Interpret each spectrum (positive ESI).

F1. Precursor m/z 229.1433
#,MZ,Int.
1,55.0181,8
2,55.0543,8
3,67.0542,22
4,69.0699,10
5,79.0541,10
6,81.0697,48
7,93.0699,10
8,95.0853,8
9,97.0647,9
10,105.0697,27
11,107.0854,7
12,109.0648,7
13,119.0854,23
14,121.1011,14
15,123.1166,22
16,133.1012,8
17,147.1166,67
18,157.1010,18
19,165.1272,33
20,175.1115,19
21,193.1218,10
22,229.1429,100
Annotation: Lipid FA 12:2;O2 (C12H20O4, [M+H]+), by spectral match. Only the carbons, unsaturation and extra oxygens of the chain are known. RT = 4.5 min.
Fragment ions: 229.1429 C12H21O4+ precursor; 193.1218 C12H17O2+ (2 H2O lost); 175.1115 C12H15O+ (3 H2O lost); 165.1272 C11H17O+ (CH2O2 + H2O lost); 157.1010 C12H13+ (H8O4 lost); 147.1166 C11H15+ (CH6O4 lost); 133.1012 C10H13+ (C2H8O4 lost); 123.1166 C9H15+ (C3H6O4 lost); 121.1011 C9H13+ (C3H8O4 lost); 119.0854 C9H11+ (C3H10O4 lost); 109.0648 C7H9O+ (C5H12O3 lost); 107.0854 C8H11+ (C4H10O4 lost); 105.0697 C8H9+ (C4H12O4 lost); 97.0647 C6H9O+ (C6H12O3 lost); 95.0853 C7H11+ (C5H10O4 lost); 93.0699 C7H9+ (C5H12O4 lost); 81.0697 C6H9+ (C6H12O4 lost); 79.0541 C6H7+ (C6H14O4 lost); 69.0699 C5H9+ (C7H12O4 lost); 67.0542 C5H7+ (C7H14O4 lost); 55.0543 C4H7+ (C8H14O4 lost); 55.0181 C3H3O+ (C9H18O3 lost)

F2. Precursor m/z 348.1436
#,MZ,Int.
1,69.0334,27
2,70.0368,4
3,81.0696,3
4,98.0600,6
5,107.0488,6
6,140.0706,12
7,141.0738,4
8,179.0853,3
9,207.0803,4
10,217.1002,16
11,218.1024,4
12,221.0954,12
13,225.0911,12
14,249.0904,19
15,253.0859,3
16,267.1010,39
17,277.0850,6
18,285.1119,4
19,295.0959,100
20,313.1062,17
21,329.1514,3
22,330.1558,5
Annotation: C18H22NO6+; most likely C18H18O6 as [M+NH4]+. No structure assigned. RT = 4.5 min.
Fragment ions: 313.1062 C18H17O5+ (H2O + NH3 lost); 295.0959 C18H15O4+ (2 H2O + NH3 lost); 277.0850 C18H13O3+ (H9NO3 lost); 267.1010 C17H15O3+ (CH7NO3 lost); 249.0904 C17H13O2+ (CH9NO4 lost); 225.0911 C15H13O2+ (C3H9NO4 lost); 221.0954 C16H13O+ (C2H9NO5 lost); 217.1002 C17H13+ (CH9NO6 lost); 207.0803 C15H11O+ (C3H11NO5 lost); 107.0488 C7H7O+; 69.0334 C4H5O+
Chance of each structure for C18H18O6 [M+NH4]+: 0.07 2,2-bis[(2-hydroxyphenyl)methyl]butanedioic acid, O=C(O)CC(Cc1ccccc1O)(Cc1ccccc1O)C(=O)O; 0.04 O=C(O)CCc1ccc(O)c(-c2cc(CCC(=O)O)ccc2O)c1; 0.89 not listed

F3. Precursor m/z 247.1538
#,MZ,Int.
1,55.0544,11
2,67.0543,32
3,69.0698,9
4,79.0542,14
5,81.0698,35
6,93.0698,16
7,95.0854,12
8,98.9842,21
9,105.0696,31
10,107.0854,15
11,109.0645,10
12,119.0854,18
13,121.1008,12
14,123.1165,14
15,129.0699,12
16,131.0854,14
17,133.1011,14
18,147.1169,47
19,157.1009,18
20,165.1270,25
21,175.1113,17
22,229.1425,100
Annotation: C12H23O5+; most likely C12H22O5 as [M+H]+. No structure assigned. RT = 4.5 min.
Fragment ions: 229.1425 C12H21O4+ (H2O lost); 175.1113 C12H15O+ (H8O4 lost); 165.1270 C11H17O+ (CH6O4 lost); 157.1009 C12H13+ (H10O5 lost); 147.1169 C11H15+ (CH8O5 lost); 133.1011 C10H13+ (C2H10O5 lost); 131.0854 C10H11+ (C2H12O5 lost); 129.0699 C10H9+ (C2H14O5 lost); 123.1165 C9H15+ (C3H8O5 lost); 121.1008 C9H13+ (C3H10O5 lost); 119.0854 C9H11+ (C3H12O5 lost); 109.0645 C7H9O+ (C5H14O4 lost); 107.0854 C8H11+ (C4H12O5 lost); 105.0696 C8H9+ (C4H14O5 lost); 95.0854 C7H11+ (C5H12O5 lost); 93.0698 C7H9+ (C5H14O5 lost); 81.0698 C6H9+ (C6H14O5 lost); 79.0542 C6H7+ (C6H16O5 lost); 69.0698 C5H9+ (C7H14O5 lost); 67.0543 C5H7+ (C7H16O5 lost); 55.0544 C4H7+ (C8H16O5 lost)
Chance of each structure for C12H22O5 [M+H]+: 0.23 3-hydroxydodecanedioic acid, O=C(O)CCCCCCCCC(O)CC(=O)O; 0.07 4-hydroxydodecanedioic acid, O=C(O)CCCCCCCC(O)CCC(=O)O (in silico); 0.05 5-hydroxydodecanedioic acid, O=C(O)CCCCCCC(O)CCCC(=O)O; 0.04 6-hydroxydodecanedioic acid, O=C(O)CCCCCC(O)CCCCC(=O)O; 0.61 not listed

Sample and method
Organism: Mus musculus
Instrument: Q Exactive
Material: feces
Genotype: heterozygous Baat knockout
Extract: 70% methanol
Data set: BAAT knockout mouse metabolome
Accession: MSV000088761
